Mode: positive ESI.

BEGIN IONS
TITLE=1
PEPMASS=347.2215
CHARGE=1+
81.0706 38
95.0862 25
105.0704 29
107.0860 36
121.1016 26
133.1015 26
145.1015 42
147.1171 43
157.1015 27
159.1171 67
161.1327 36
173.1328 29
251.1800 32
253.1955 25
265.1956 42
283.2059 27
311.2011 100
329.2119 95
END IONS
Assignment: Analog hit: Digitoxigenin | CC12CCC(O)CC1CCC1C2CCC2(C)C(C3=CC(=O)OC3)CCC12O | [M+H]+ | delta -28.0313 | -C2H4. Ion C21H31O4+, neutral C21H30O4. The link is tentative. Retention time: 11.1 min.
Peak formulas, by exact mass: 81.0706 = C6H9+ | 95.0862 = C7H11+ | 105.0704 = C8H9+ | 107.0860 = C8H11+ | 121.1016 = C9H13+ | 133.1015 = C10H13+ | 145.1015 = C11H13+ | 147.1171 = C11H15+ | 157.1015 = C12H13+ loss of C9H18O4 | 159.1171 = C12H15+ loss of C9H16O4 | 161.1327 = C12H17+ loss of C9H14O4 | 173.1328 = C13H17+ loss of C8H14O4 | 251.1800 = C19H23+ loss of C2H8O4 | 265.1956 = C20H25+ loss of CH6O4 | 311.2011 = C21H27O2+ loss of 2 H2O | 329.2119 = C21H29O3+ loss of H2O

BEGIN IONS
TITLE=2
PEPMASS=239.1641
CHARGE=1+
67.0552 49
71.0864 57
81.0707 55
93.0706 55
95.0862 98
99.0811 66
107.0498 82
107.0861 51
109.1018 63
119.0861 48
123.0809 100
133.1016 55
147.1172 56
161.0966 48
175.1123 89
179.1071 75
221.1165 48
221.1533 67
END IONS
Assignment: Composition C14H23O3+; not identified further. Retention time: 11.1 min.
Peak formulas, by exact mass: 67.0552 = C5H7+ loss of C9H16O3 | 71.0864 = C5H11+ loss of C9H12O3 | 81.0707 = C6H9+ loss of C8H14O3 | 93.0706 = C7H9+ loss of C7H14O3 | 95.0862 = C7H11+ loss of C7H12O3 | 99.0811 = C6H11O+ loss of C8H12O2 | 107.0498 = C7H7O+ loss of C7H16O2 | 107.0861 = C8H11+ loss of C6H12O3 | 109.1018 = C8H13+ loss of C6H10O3 | 119.0861 = C9H11+ loss of C5H12O3 | 123.0809 = C8H11O+ loss of C6H12O2 | 133.1016 = C10H13+ loss of C4H10O3 | 147.1172 = C11H15+ loss of C3H8O3 | 161.0966 = C11H13O+ loss of C3H10O2 | 175.1123 = C12H15O+ loss of C2H8O2 | 179.1071 = C11H15O2+ loss of C3H8O

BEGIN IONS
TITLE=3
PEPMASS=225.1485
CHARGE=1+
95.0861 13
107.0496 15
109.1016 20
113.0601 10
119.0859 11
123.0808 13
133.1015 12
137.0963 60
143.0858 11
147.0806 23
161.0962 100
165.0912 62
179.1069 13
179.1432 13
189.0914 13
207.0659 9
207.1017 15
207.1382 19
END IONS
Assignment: Composition C13H21O3+; not identified further. Retention time: 11.1 min.
Peak formulas, by exact mass: 95.0861 = C7H11+ loss of C6H10O3 | 107.0496 = C7H7O+ loss of C6H14O2 | 109.1016 = C8H13+ loss of C5H8O3 | 113.0601 = C6H9O2+ loss of C7H12O | 119.0859 = C9H11+ loss of C4H10O3 | 123.0808 = C8H11O+ loss of C5H10O2 | 133.1015 = C10H13+ loss of C3H8O3 | 137.0963 = C9H13O+ loss of C4H8O2 | 143.0858 = C11H11+ loss of C2H10O3 | 147.0806 = C10H11O+ loss of C3H10O2 | 161.0962 = C11H13O+ loss of C2H8O2 | 165.0912 = C10H13O2+ loss of C3H8O | 179.1069 = C11H15O2+ loss of C2H6O | 179.1432 = C12H19O+ loss of CH2O2 | 207.1382 = C13H19O2+ loss of H2O

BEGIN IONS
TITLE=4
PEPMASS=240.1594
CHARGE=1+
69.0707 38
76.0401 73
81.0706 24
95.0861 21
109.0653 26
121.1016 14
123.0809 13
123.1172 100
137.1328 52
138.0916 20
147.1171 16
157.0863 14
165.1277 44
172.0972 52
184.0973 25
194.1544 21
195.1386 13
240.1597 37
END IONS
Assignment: Tentative composition C13H22NO3+. Likely class: Carboxylic acids and derivatives. Retention time: 11.0 min.
Peak formulas, by exact mass: 69.0707 = C5H9+ loss of C8H13NO3 | 76.0401 = C2H6NO2+ loss of C11H16O | 81.0706 = C6H9+ loss of C7H13NO3 | 95.0861 = C7H11+ loss of C6H11NO3 | 109.0653 = C7H9O+ loss of C6H13NO2 | 121.1016 = C9H13+ loss of C4H9NO3 | 123.0809 = C8H11O+ loss of C5H11NO2 | 123.1172 = C9H15+ loss of C4H7NO3 | 137.1328 = C10H17+ loss of C3H5NO3 | 138.0916 = C8H12NO+ loss of C5H10O2 | 147.1171 = C11H15+ loss of C2H7NO3 | 157.0863 = C8H13O3+ loss of C5H9N | 165.1277 = C11H17O+ loss of C2H5NO2 | 172.0972 = C8H14NO3+ loss of C5H8 | 184.0973 = C9H14NO3+ loss of C4H8 | 194.1544 = C12H20NO+ loss of CH2O2 | 195.1386 = C12H19O2+ loss of CH3NO | 240.1597 = precursor

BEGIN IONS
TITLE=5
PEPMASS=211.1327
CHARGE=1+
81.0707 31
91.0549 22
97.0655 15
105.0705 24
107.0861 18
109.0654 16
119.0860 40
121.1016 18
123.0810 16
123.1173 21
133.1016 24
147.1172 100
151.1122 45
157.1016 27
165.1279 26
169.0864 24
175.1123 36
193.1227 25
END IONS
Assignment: Composition C12H19O3+; not identified further. May be an in-source fragment. Retention time: 11.1 min.
Peak formulas, by exact mass: 81.0707 = C6H9+ loss of C6H10O3 | 91.0549 = C7H7+ loss of C5H12O3 | 97.0655 = C6H9O+ loss of C6H10O2 | 105.0705 = C8H9+ loss of C4H10O3 | 107.0861 = C8H11+ loss of C4H8O3 | 109.0654 = C7H9O+ loss of C5H10O2 | 119.0860 = C9H11+ loss of C3H8O3 | 121.1016 = C9H13+ loss of C3H6O3 | 123.0810 = C8H11O+ loss of C4H8O2 | 123.1173 = C9H15+ loss of C3H4O3 | 133.1016 = C10H13+ loss of C2H6O3 | 147.1172 = C11H15+ loss of CH2O2 + H2O | 151.1122 = C10H15O+ loss of C2H4O2 | 157.1016 = C12H13+ loss of 3 H2O | 165.1279 = C11H17O+ loss of CH2O2 | 169.0864 = C9H13O3+ loss of C3H6 | 175.1123 = C12H15O+ loss of 2 H2O | 193.1227 = C12H17O2+ loss of H2O

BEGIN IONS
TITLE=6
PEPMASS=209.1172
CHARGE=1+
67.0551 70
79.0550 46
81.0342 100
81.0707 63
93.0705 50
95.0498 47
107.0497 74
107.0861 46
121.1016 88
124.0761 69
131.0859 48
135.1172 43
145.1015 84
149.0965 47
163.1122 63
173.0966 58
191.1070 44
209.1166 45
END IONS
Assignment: Composition C12H17O3+; not identified further. Retention time: 11.1 min.
Peak formulas, by exact mass: 67.0551 = C5H7+ loss of C7H10O3 | 79.0550 = C6H7+ loss of C6H10O3 | 81.0342 = C5H5O+ loss of C7H12O2 | 81.0707 = C6H9+ loss of C6H8O3 | 93.0705 = C7H9+ loss of C5H8O3 | 95.0498 = C6H7O+ loss of C6H10O2 | 107.0497 = C7H7O+ loss of C5H10O2 | 107.0861 = C8H11+ loss of C4H6O3 | 121.1016 = C9H13+ loss of C3H4O3 | 131.0859 = C10H11+ loss of C2H6O3 | 135.1172 = C10H15+ loss of C2H2O3 | 145.1015 = C11H13+ loss of CH2O2 + H2O | 149.0965 = C10H13O+ loss of C2H4O2 | 163.1122 = C11H15O+ loss of CH2O2 | 173.0966 = C12H13O+ loss of 2 H2O | 191.1070 = C12H15O2+ loss of H2O | 209.1166 = precursor

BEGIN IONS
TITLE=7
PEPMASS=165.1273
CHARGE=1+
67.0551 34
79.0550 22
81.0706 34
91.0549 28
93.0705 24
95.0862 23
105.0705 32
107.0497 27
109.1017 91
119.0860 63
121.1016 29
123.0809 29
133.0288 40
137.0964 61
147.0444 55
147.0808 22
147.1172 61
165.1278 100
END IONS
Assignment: Formula only (level 4): ion C11H17O+; adduct uncertain. Co-elutes with scan 5, which gives this ion as a fragment: possibly formed in the source. Retention time: 11.1 min.
Peak formulas, by exact mass: 67.0551 = C5H7+ loss of C6H10O | 79.0550 = C6H7+ loss of C5H10O | 81.0706 = C6H9+ loss of C5H8O | 91.0549 = C7H7+ loss of C4H10O | 93.0705 = C7H9+ loss of C4H8O | 95.0862 = C7H11+ loss of C4H6O | 105.0705 = C8H9+ loss of C3H8O | 107.0497 = C7H7O+ loss of C4H10 | 109.1017 = C8H13+ loss of C3H4O | 119.0860 = C9H11+ loss of C2H6O | 121.1016 = C9H13+ loss of C2H4O | 123.0809 = C8H11O+ loss of C3H6 | 137.0964 = C9H13O+ loss of C2H4 | 147.1172 = C11H15+ loss of H2O | 165.1278 = precursor

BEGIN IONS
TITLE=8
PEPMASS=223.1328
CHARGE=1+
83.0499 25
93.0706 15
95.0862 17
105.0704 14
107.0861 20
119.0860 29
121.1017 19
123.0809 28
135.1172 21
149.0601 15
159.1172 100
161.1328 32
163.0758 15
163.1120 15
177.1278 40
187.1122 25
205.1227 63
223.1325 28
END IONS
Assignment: Composition C13H19O3+; not identified further. Retention time: 11.1 min.
Peak formulas, by exact mass: 83.0499 = C5H7O+ loss of C8H12O2 | 93.0706 = C7H9+ loss of C6H10O3 | 95.0862 = C7H11+ loss of C6H8O3 | 105.0704 = C8H9+ loss of C5H10O3 | 107.0861 = C8H11+ loss of C5H8O3 | 119.0860 = C9H11+ loss of C4H8O3 | 121.1017 = C9H13+ loss of C4H6O3 | 123.0809 = C8H11O+ loss of C5H8O2 | 135.1172 = C10H15+ loss of C3H4O3 | 149.0601 = C9H9O2+ loss of C4H10O | 159.1172 = C12H15+ loss of CH2O2 + H2O | 161.1328 = C12H17+ loss of CH2O3 | 163.0758 = C10H11O2+ loss of C3H8O | 163.1120 = C11H15O+ loss of C2H4O2 | 177.1278 = C12H17O+ loss of CH2O2 | 187.1122 = C13H15O+ loss of 2 H2O | 205.1227 = C13H17O2+ loss of H2O | 223.1325 = precursor

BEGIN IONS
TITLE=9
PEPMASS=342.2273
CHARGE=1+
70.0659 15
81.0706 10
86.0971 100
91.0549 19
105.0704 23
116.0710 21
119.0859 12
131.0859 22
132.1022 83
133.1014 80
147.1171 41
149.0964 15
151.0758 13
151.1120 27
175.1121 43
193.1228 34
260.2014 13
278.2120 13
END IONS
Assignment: Likely formula C18H31NO5 ([M+H]+, ion C18H32NO5+). Likely class: Carboxylic acids and derivatives. Retention time: 11.1 min.
Peak formulas, by exact mass: 70.0659 = C4H8N+ | 81.0706 = C6H9+ | 86.0971 = C5H12N+ | 91.0549 = C7H7+ | 105.0704 = C8H9+ | 116.0710 = C5H10NO2+ | 119.0859 = C9H11+ | 131.0859 = C10H11+ | 132.1022 = C6H14NO2+ | 133.1014 = C10H13+ | 147.1171 = C11H15+ loss of C7H17NO5 | 149.0964 = C10H13O+ loss of C8H19NO4 | 151.0758 = C9H11O2+ loss of C9H21NO3 | 151.1120 = C10H15O+ loss of C8H17NO4 | 175.1121 = C12H15O+ loss of C6H17NO4 | 193.1228 = C12H17O2+ loss of C6H15NO3 | 260.2014 = C17H26NO+ loss of CH6O4 | 278.2120 = C17H28NO2+ loss of CH2O2 + H2O

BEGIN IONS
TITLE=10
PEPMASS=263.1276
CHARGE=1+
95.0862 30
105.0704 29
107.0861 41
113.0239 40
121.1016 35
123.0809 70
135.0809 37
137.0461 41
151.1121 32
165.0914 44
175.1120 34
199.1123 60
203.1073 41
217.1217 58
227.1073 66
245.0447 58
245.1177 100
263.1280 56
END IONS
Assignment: Composition C15H19O4+; not identified further. Retention time: 11.1 min.
Peak formulas, by exact mass: 95.0862 = C7H11+ loss of C8H8O4 | 105.0704 = C8H9+ loss of C7H10O4 | 107.0861 = C8H11+ loss of C7H8O4 | 113.0239 = C5H5O3+ loss of C10H14O | 121.1016 = C9H13+ loss of C6H6O4 | 123.0809 = C8H11O+ loss of C7H8O3 | 135.0809 = C9H11O+ loss of C6H8O3 | 151.1121 = C10H15O+ loss of C5H4O3 | 165.0914 = C10H13O2+ loss of C5H6O2 | 175.1120 = C12H15O+ loss of C3H4O3 | 199.1123 = C14H15O+ loss of CH2O2 + H2O | 203.1073 = C13H15O2+ loss of C2H4O2 | 227.1073 = C15H15O2+ loss of 2 H2O | 245.1177 = C15H17O3+ loss of H2O | 263.1280 = precursor

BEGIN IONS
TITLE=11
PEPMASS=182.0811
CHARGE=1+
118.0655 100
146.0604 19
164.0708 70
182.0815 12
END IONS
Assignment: Likely formula C9H11NO3 ([M+H]+, ion C9H12NO3+). Retention time: 11.0 min.
Peak formulas, by exact mass: 118.0655 = C8H8N+ loss of CH2O2 + H2O | 146.0604 = C9H8NO+ loss of 2 H2O | 164.0708 = C9H10NO2+ loss of H2O | 182.0815 = precursor
Chance of each structure for C9H11NO3 [M+H]+: Threo-3-Phenylserine, NC(C(=O)O)C(O)c1ccccc1 (0.13) | none of these (0.87)

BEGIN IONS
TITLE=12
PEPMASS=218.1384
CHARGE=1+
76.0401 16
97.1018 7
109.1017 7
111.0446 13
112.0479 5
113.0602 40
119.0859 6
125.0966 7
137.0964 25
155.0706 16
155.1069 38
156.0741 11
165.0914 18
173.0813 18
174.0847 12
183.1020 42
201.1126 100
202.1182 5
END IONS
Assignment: Composition C10H20NO4+; not identified further. Retention time: 11.1 min.
Peak formulas, by exact mass: 97.1018 = C7H13+ loss of C3H7NO4 | 109.1017 = C8H13+ loss of C2H7NO4 | 111.0446 = C6H7O2+ loss of C4H13NO2 | 113.0602 = C6H9O2+ loss of C4H11NO2 | 119.0859 = C9H11+ loss of CH9NO4 | 125.0966 = C8H13O+ loss of C2H7NO3 | 137.0964 = C9H13O+ loss of CH7NO3 | 155.0706 = C8H11O3+ loss of C2H9NO | 155.1069 = C9H15O2+ loss of CH5NO2 | 165.0914 = C10H13O2+ loss of 2 H2O + NH3 | 173.0813 = C8H13O4+ loss of C2H7N | 183.1020 = C10H15O3+ loss of H2O + NH3 | 201.1126 = C10H17O4+ loss of NH3

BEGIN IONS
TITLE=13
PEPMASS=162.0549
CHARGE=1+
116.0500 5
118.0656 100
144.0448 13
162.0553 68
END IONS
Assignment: [M+H]+, C9H7NO2, O=C(O)c1c[nH]c2ccccc12, Indole-3-carboxylic acid [level 2]. Belongs to Indoles and derivatives. Retention time: 11.2 min.
Peak formulas, by exact mass: 116.0500 = C8H6N+ loss of CH2O2 | 118.0656 = C8H8N+ loss of CO2 | 144.0448 = C9H6NO+ loss of H2O | 162.0553 = precursor

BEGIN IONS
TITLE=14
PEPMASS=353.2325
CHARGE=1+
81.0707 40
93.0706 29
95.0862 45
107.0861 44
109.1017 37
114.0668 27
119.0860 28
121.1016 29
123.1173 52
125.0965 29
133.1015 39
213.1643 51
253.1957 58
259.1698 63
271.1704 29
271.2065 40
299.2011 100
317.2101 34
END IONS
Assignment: Likely formula C20H32O5 ([M+H]+, ion C20H33O5+). Retention time: 11.2 min.
Peak formulas, by exact mass: 81.0707 = C6H9+ | 93.0706 = C7H9+ | 95.0862 = C7H11+ | 107.0861 = C8H11+ | 109.1017 = C8H13+ | 119.0860 = C9H11+ | 121.1016 = C9H13+ | 123.1173 = C9H15+ | 125.0965 = C8H13O+ | 133.1015 = C10H13+ | 253.1957 = C19H25+ loss of CH8O5 | 259.1698 = C17H23O2+ loss of C3H10O3 | 271.1704 = C18H23O2+ loss of C2H10O3 | 271.2065 = C19H27O+ loss of CH6O4 | 299.2011 = C20H27O2+ loss of 3 H2O

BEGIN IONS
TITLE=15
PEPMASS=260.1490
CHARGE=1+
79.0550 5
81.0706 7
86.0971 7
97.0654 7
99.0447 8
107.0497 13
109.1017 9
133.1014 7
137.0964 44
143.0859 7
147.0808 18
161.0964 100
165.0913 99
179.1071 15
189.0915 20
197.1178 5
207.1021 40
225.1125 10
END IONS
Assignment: Likely formula C12H18O5 ([M+NH4]+, ion C12H22NO5+). Retention time: 11.0 min.
Peak formulas, by exact mass: 79.0550 = C6H7+ loss of C6H15NO5 | 81.0706 = C6H9+ loss of C6H13NO5 | 97.0654 = C6H9O+ loss of C6H13NO4 | 99.0447 = C5H7O2+ loss of C7H15NO3 | 107.0497 = C7H7O+ loss of C5H15NO4 | 109.1017 = C8H13+ loss of C4H9NO5 | 133.1014 = C10H13+ loss of C2H9NO5 | 137.0964 = C9H13O+ loss of C3H9NO4 | 143.0859 = C11H11+ loss of CH11NO5 | 147.0808 = C10H11O+ loss of C2H11NO4 | 161.0964 = C11H13O+ loss of CH9NO4 | 165.0913 = C10H13O2+ loss of C2H9NO3 | 179.1071 = C11H15O2+ loss of CH7NO3 | 189.0915 = C12H13O2+ loss of H9NO3 | 197.1178 = C11H17O3+ loss of CH5NO2 | 207.1021 = C12H15O3+ loss of 2 H2O + NH3 | 225.1125 = C12H17O4+ loss of H2O + NH3

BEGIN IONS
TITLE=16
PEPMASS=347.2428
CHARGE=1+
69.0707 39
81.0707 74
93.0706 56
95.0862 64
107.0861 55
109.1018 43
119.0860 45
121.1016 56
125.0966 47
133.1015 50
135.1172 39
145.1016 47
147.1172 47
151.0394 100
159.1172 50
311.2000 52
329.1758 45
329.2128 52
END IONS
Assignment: Likely formula C18H34O6 ([M+H]+, ion C18H35O6+). Retention time: 11.2 min.
Peak formulas, by exact mass: 69.0707 = C5H9+ | 81.0707 = C6H9+ | 93.0706 = C7H9+ | 95.0862 = C7H11+ | 107.0861 = C8H11+ | 109.1018 = C8H13+ | 119.0860 = C9H11+ | 121.1016 = C9H13+ | 125.0966 = C8H13O+ | 133.1015 = C10H13+ | 135.1172 = C10H15+ | 145.1016 = C11H13+ | 147.1172 = C11H15+ | 151.0394 = C8H7O3+ loss of C10H28O3 | 159.1172 = C12H15+ loss of C6H20O6

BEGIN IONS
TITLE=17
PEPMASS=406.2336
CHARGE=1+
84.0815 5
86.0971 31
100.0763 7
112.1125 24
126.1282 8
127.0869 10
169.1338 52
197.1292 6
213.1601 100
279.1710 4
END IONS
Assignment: Likely formula C21H31N3O5 ([M+H]+, ion C21H32N3O5+). Retention time: 11.0 min.
Peak formulas, by exact mass: 84.0815 = C5H10N+ | 86.0971 = C5H12N+ | 100.0763 = C5H10NO+ | 112.1125 = C7H14N+ | 126.1282 = C8H16N+ | 127.0869 = C6H11N2O+ | 169.1338 = C9H17N2O+ | 197.1292 = C10H17N2O2+ | 213.1601 = C11H21N2O2+ loss of C10H11NO3 | 279.1710 = C15H23N2O3+ loss of C6H9NO2

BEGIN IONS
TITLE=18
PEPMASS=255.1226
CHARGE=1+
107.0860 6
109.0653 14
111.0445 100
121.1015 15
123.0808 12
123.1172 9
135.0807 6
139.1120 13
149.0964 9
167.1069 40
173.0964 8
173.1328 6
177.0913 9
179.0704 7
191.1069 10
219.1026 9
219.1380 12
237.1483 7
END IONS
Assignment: Likely formula C13H18O5 ([M+H]+, ion C13H19O5+). Retention time: 11.1 min.
Peak formulas, by exact mass: 107.0860 = C8H11+ loss of C5H8O5 | 109.0653 = C7H9O+ loss of C6H10O4 | 111.0445 = C6H7O2+ loss of C7H12O3 | 121.1015 = C9H13+ loss of C4H6O5 | 123.0808 = C8H11O+ loss of C5H8O4 | 123.1172 = C9H15+ loss of C4H4O5 | 135.0807 = C9H11O+ loss of C4H8O4 | 139.1120 = C9H15O+ loss of C4H4O4 | 149.0964 = C10H13O+ loss of C3H6O4 | 167.1069 = C10H15O2+ loss of C3H4O3 | 173.0964 = C12H13O+ loss of CH6O4 | 177.0913 = C11H13O2+ loss of C2H6O3 | 179.0704 = C10H11O3+ loss of C3H8O2 | 191.1069 = C12H15O2+ loss of CH2O2 + H2O | 219.1026 = C13H15O3+ loss of 2 H2O
Chance of each structure for C13H18O5 [M+H]+: CC(=O)C(CC(=O)O)C1=C(O)CC(C)(C)CC1=O (0.12) | none of these (0.88)

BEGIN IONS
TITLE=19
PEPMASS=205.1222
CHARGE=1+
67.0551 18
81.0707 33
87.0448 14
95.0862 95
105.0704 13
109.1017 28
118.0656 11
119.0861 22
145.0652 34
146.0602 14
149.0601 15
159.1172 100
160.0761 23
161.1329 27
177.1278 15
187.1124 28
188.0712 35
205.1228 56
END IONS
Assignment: Composition C13H17O2+; not identified further. Retention time: 11.1 min.
Peak formulas, by exact mass: 67.0551 = C5H7+ loss of C8H10O2 | 81.0707 = C6H9+ loss of C7H8O2 | 87.0448 = C4H7O2+ loss of C9H10 | 95.0862 = C7H11+ loss of C6H6O2 | 105.0704 = C8H9+ loss of C5H8O2 | 109.1017 = C8H13+ loss of C5H4O2 | 119.0861 = C9H11+ loss of C4H6O2 | 145.0652 = C10H9O+ loss of C3H8O | 149.0601 = C9H9O2+ loss of C4H8 | 159.1172 = C12H15+ loss of CH2O2 | 161.1329 = C12H17+ loss of CO2 | 177.1278 = C12H17O+ loss of CO | 187.1124 = C13H15O+ loss of H2O | 205.1228 = precursor

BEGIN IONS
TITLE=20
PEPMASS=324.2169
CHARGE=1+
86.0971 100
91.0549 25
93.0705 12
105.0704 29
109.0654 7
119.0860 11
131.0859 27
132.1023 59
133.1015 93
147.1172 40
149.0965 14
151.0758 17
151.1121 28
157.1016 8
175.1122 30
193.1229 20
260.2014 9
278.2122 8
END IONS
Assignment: Tentative: JA-L-Ile (C18H29NO4, [M+H]+), CCC=CCC1C(=O)CCC1CC(=O)NC(C(=O)O)C(C)CC, or a close isomer. Compound class: Carboxylic acids and derivatives. Retention time: 11.0 min.
Peak formulas, by exact mass: 86.0971 = C5H12N+ | 91.0549 = C7H7+ | 93.0705 = C7H9+ | 105.0704 = C8H9+ | 109.0654 = C7H9O+ | 119.0860 = C9H11+ | 131.0859 = C10H11+ loss of C8H19NO4 | 132.1023 = C6H14NO2+ loss of C12H16O2 | 133.1015 = C10H13+ loss of C8H17NO4 | 147.1172 = C11H15+ loss of C7H15NO4 | 149.0965 = C10H13O+ loss of C8H17NO3 | 151.1121 = C10H15O+ loss of C8H15NO3 | 175.1122 = C12H15O+ loss of C6H15NO3 | 193.1229 = C12H17O2+ loss of C6H13NO2 | 260.2014 = C17H26NO+ loss of CH2O2 + H2O | 278.2122 = C17H28NO2+ loss of CH2O2

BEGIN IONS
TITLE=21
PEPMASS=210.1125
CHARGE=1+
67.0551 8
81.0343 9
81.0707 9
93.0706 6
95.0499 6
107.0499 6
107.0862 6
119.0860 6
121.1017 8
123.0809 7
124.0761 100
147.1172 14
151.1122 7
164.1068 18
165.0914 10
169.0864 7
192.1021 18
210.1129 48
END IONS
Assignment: Composition C11H16NO3+; not identified further. Retention time: 11.1 min.
Peak formulas, by exact mass: 67.0551 = C5H7+ loss of C6H9NO3 | 81.0343 = C5H5O+ loss of C6H11NO2 | 81.0707 = C6H9+ loss of C5H7NO3 | 93.0706 = C7H9+ loss of C4H7NO3 | 95.0499 = C6H7O+ loss of C5H9NO2 | 107.0499 = C7H7O+ loss of C4H9NO2 | 107.0862 = C8H11+ loss of C3H5NO3 | 119.0860 = C9H11+ loss of C2H5NO3 | 121.1017 = C9H13+ loss of C2H3NO3 | 123.0809 = C8H11O+ loss of C3H5NO2 | 124.0761 = C7H10NO+ loss of C4H6O2 | 151.1122 = C10H15O+ loss of CHNO2 | 164.1068 = C10H14NO+ loss of CH2O2 | 165.0914 = C10H13O2+ loss of CH3NO | 169.0864 = C9H13O3+ loss of C2H3N | 192.1021 = C11H14NO2+ loss of H2O | 210.1129 = precursor

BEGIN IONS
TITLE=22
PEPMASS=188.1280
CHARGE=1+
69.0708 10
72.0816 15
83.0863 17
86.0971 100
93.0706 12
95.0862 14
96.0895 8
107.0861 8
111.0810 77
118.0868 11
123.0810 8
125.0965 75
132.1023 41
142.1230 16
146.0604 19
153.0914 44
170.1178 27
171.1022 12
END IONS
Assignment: Composition C9H18NO3+; not identified further. Retention time: 11.0 min.
Peak formulas, by exact mass: 69.0708 = C5H9+ loss of C4H9NO3 | 72.0816 = C4H10N+ loss of C5H8O3 | 83.0863 = C6H11+ loss of C3H7NO3 | 86.0971 = C5H12N+ loss of C4H6O3 | 93.0706 = C7H9+ loss of C2H9NO3 | 95.0862 = C7H11+ loss of C2H7NO3 | 107.0861 = C8H11+ loss of CH7NO3 | 111.0810 = C7H11O+ loss of C2H7NO2 | 118.0868 = C5H12NO2+ loss of C4H6O | 123.0810 = C8H11O+ loss of CH7NO2 | 125.0965 = C8H13O+ loss of CH5NO2 | 132.1023 = C6H14NO2+ loss of C3H4O | 142.1230 = C8H16NO+ loss of CH2O2 | 153.0914 = C9H13O2+ loss of H2O + NH3 | 170.1178 = C9H16NO2+ loss of H2O | 171.1022 = C9H15O3+ loss of NH3

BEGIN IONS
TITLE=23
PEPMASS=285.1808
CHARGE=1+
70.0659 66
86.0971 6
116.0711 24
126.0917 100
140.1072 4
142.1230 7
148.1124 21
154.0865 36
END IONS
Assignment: Likely formula C14H24N2O4 ([M+H]+, ion C14H25N2O4+). Likely class: Carboxylic acids and derivatives. Retention time: 11.0 min.
Peak formulas, by exact mass: 70.0659 = C4H8N+ | 86.0971 = C5H12N+ loss of C9H13NO4 | 116.0711 = C5H10NO2+ loss of C9H15NO2 | 126.0917 = C7H12NO+ loss of C7H13NO3 | 140.1072 = C8H14NO+ loss of C6H11NO3 | 142.1230 = C8H16NO+ loss of C6H9NO3 | 148.1124 = C10H14N+ loss of C4H11NO4 | 154.0865 = C8H12NO2+ loss of C6H13NO2
Chance of each structure for C14H24N2O4 [M+H]+: CCC(=O)NC(C(=O)N1CCCC1C(=O)O)C(C)CC (in silico) (0.09) | CCC(=O)NC(CC(C)C)C(=O)N1CCCC1C(=O)O (in silico) (0.04) | none of these (0.87)

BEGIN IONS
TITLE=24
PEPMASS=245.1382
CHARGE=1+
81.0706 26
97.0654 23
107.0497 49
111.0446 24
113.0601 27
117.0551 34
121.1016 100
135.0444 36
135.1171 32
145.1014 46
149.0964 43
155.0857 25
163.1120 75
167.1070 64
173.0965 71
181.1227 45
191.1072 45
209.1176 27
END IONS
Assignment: Likely formula C12H20O5 ([M+H]+, ion C12H21O5+). Retention time: 11.1 min.
Peak formulas, by exact mass: 81.0706 = C6H9+ loss of C6H12O5 | 97.0654 = C6H9O+ loss of C6H12O4 | 107.0497 = C7H7O+ loss of C5H14O4 | 111.0446 = C6H7O2+ loss of C6H14O3 | 113.0601 = C6H9O2+ loss of C6H12O3 | 117.0551 = C5H9O3+ loss of C7H12O2 | 121.1016 = C9H13+ loss of C3H8O5 | 135.1171 = C10H15+ loss of C2H6O5 | 145.1014 = C11H13+ loss of CH8O5 | 149.0964 = C10H13O+ loss of C2H8O4 | 155.0857 = C12H11+ loss of H10O5 | 163.1120 = C11H15O+ loss of CH6O4 | 167.1070 = C10H15O2+ loss of C2H6O3 | 173.0965 = C12H13O+ loss of H8O4 | 181.1227 = C11H17O2+ loss of CH2O2 + H2O | 191.1072 = C12H15O2+ loss of 3 H2O | 209.1176 = C12H17O3+ loss of 2 H2O

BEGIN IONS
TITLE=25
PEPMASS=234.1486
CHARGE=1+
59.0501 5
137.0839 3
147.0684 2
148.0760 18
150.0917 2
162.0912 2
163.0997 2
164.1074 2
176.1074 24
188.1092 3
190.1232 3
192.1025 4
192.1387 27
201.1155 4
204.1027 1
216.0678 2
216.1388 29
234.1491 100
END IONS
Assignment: Composition C14H20NO2+; not identified further. Retention time: 11.0 min.
Peak formulas, by exact mass: 59.0501 = C3H7O+ loss of C11H13NO | 148.0760 = C9H10NO+ loss of C5H10O | 150.0917 = C9H12NO+ loss of C5H8O | 162.0912 = C10H12NO+ loss of C4H8O | 164.1074 = C10H14NO+ loss of C4H6O | 176.1074 = C11H14NO+ loss of C3H6O | 190.1232 = C12H16NO+ loss of C2H4O | 192.1025 = C11H14NO2+ loss of C3H6 | 192.1387 = C12H18NO+ loss of C2H2O | 201.1155 = C13H15NO+• | 204.1027 = C12H14NO2+ loss of C2H6 | 216.1388 = C14H18NO+ loss of H2O | 234.1491 = precursor

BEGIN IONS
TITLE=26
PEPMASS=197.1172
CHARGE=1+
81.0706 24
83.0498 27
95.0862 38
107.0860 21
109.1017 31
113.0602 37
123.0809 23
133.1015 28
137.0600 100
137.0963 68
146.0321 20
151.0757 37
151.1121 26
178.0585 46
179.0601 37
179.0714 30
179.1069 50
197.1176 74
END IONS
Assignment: Composition C11H17O3+; not identified further. Retention time: 11.1 min.
Peak formulas, by exact mass: 81.0706 = C6H9+ loss of C5H8O3 | 83.0498 = C5H7O+ loss of C6H10O2 | 95.0862 = C7H11+ loss of C4H6O3 | 107.0860 = C8H11+ loss of C3H6O3 | 109.1017 = C8H13+ loss of C3H4O3 | 113.0602 = C6H9O2+ loss of C5H8O | 123.0809 = C8H11O+ loss of C3H6O2 | 133.1015 = C10H13+ loss of CH2O2 + H2O | 137.0600 = C8H9O2+ loss of C3H8O | 137.0963 = C9H13O+ loss of C2H4O2 | 151.0757 = C9H11O2+ loss of C2H6O | 151.1121 = C10H15O+ loss of CH2O2 | 179.1069 = C11H15O2+ loss of H2O | 197.1176 = precursor

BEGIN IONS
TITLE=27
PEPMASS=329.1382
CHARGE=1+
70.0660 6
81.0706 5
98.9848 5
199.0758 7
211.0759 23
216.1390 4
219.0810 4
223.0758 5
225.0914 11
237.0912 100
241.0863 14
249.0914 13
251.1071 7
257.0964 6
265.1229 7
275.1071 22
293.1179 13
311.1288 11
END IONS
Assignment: Composition C19H21O5+; not identified further. Likely class: Diarylheptanoids. Retention time: 11.0 min.
Peak formulas, by exact mass: 81.0706 = C6H9+ | 199.0758 = C13H11O2+ loss of C6H10O3 | 211.0759 = C14H11O2+ loss of C5H10O3 | 219.0810 = C16H11O+ loss of C3H10O4 | 223.0758 = C15H11O2+ loss of C4H10O3 | 225.0914 = C15H13O2+ loss of C4H8O3 | 237.0912 = C16H13O2+ loss of C3H8O3 | 241.0863 = C15H13O3+ loss of C4H8O2 | 249.0914 = C17H13O2+ loss of C2H8O3 | 251.1071 = C17H15O2+ loss of C2H6O3 | 257.0964 = C19H13O+ loss of H8O4 | 265.1229 = C18H17O2+ loss of CH2O2 + H2O | 275.1071 = C19H15O2+ loss of 3 H2O | 293.1179 = C19H17O3+ loss of 2 H2O | 311.1288 = C19H19O4+ loss of H2O

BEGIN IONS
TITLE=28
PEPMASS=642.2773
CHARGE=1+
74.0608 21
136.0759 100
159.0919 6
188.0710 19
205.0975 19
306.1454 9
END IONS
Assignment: Composition C31H40N5O10+; not identified further. Likely class: Carboxylic acids and derivatives. Retention time: 11.0 min.
Peak formulas, by exact mass: 74.0608 = C3H8NO+ | 136.0759 = C8H10NO+ | 159.0919 = C10H11N2+ | 188.0710 = C11H10NO2+ | 205.0975 = C11H13N2O2+ | 306.1454 = C15H20N3O4+

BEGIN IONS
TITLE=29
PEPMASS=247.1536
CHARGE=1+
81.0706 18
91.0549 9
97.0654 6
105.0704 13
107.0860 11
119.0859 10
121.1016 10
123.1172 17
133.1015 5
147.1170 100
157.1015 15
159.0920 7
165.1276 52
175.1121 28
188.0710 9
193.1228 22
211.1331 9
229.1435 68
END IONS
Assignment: Likely formula C12H22O5 ([M+H]+, ion C12H23O5+). Retention time: 11.1 min.
Peak formulas, by exact mass: 81.0706 = C6H9+ loss of C6H14O5 | 91.0549 = C7H7+ loss of C5H16O5 | 97.0654 = C6H9O+ loss of C6H14O4 | 105.0704 = C8H9+ loss of C4H14O5 | 107.0860 = C8H11+ loss of C4H12O5 | 119.0859 = C9H11+ loss of C3H12O5 | 121.1016 = C9H13+ loss of C3H10O5 | 123.1172 = C9H15+ loss of C3H8O5 | 133.1015 = C10H13+ loss of C2H10O5 | 147.1170 = C11H15+ loss of CH8O5 | 157.1015 = C12H13+ loss of H10O5 | 165.1276 = C11H17O+ loss of CH6O4 | 175.1121 = C12H15O+ loss of H8O4 | 193.1228 = C12H17O2+ loss of 3 H2O | 211.1331 = C12H19O3+ loss of 2 H2O | 229.1435 = C12H21O4+ loss of H2O
Chance of each structure for C12H22O5 [M+H]+: 3-hydroxydodecanedioic acid, O=C(O)CCCCCCCCC(O)CC(=O)O (0.43) | 6-hydroxydodecanedioic acid, O=C(O)CCCCCC(O)CCCCC(=O)O (0.08) | 5-hydroxydodecanedioic acid, O=C(O)CCCCCCC(O)CCCC(=O)O (0.05) | none of these (0.44)

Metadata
Organism: Mus musculus
MS platform: Q-Exactive
Study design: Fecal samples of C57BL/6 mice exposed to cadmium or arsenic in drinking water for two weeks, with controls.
Time: 2 weeks exposure
Strain: C57BL/6
Medium: drinking water
Material: feces
Method: nanoLC Q-Exactive positive DDA
Title: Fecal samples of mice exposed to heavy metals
